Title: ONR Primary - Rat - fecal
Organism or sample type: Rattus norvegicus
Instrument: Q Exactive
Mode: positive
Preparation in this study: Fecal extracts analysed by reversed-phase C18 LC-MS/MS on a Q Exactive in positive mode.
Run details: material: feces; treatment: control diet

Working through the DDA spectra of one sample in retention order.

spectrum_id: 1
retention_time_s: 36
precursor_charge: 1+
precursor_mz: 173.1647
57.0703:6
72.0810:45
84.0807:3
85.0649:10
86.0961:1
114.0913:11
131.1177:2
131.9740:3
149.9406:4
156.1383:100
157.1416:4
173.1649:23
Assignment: Fragment formulas: 156.1383 C9H18NO+, 114.0913 C6H12NO+, 72.0810 C4H10N+. C9H21N2O+; most likely C9H20N2O as [M+H]+. No structure assigned.

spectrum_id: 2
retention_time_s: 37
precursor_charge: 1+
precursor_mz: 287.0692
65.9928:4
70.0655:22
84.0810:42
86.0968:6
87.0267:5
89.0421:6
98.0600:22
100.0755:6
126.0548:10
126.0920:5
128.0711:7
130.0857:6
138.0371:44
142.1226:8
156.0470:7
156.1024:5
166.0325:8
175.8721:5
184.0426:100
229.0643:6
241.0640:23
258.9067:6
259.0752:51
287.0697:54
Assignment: Fragments: 259.0752 C10H15N2O4S+, 184.0426 C8H10NO2S+, 138.0371 C7H8NS+. Composition C11H15N2O5S+; not identified further.

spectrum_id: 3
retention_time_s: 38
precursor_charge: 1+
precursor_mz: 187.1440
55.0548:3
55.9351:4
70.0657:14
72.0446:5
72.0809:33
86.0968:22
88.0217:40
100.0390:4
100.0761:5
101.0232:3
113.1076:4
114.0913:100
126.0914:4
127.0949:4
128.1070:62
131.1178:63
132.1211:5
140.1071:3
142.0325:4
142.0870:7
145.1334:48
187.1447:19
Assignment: Fragments: 131.1178 C6H15N2O+, 114.0913 C6H12NO+. C9H19N2O2+; most likely C9H18N2O2 as [M+H]+. No structure assigned.
Chance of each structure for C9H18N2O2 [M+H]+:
- 0.15 N-(4-acetamidobutyl)propanamide, CCC(=O)NCCCCNC(C)=O (in silico)
- 0.05 N-(5-acetamidopentyl)acetamide, CC(=O)NCCCCCNC(C)=O
- 0.80 other

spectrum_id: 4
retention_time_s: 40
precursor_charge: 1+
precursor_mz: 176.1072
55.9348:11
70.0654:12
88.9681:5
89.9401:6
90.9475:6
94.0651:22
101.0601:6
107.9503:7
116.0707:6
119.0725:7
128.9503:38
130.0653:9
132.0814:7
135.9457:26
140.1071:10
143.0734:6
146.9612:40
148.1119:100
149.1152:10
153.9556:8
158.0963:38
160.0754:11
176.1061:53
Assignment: Main product ions: 160.0754 C10H10NO+, 158.0963 C11H12N+, 148.1119 C10H14N+, 130.0653 C9H8N+, 94.0651 C6H8N+, 70.0654 C4H8N+. Composition C11H14NO+; not identified further.

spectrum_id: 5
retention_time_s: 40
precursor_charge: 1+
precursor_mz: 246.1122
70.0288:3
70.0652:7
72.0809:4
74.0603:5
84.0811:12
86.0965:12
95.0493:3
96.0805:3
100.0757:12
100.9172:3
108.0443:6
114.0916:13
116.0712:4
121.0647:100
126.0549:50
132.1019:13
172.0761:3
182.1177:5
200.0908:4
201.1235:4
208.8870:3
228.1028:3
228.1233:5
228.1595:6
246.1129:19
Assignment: Assigned ions: 126.0549 C6H8NO2+, 121.0647 C8H9O+, 114.0916 C6H12NO+, 84.0811 C5H10N+. Composition C14H16NO3+; not identified further.
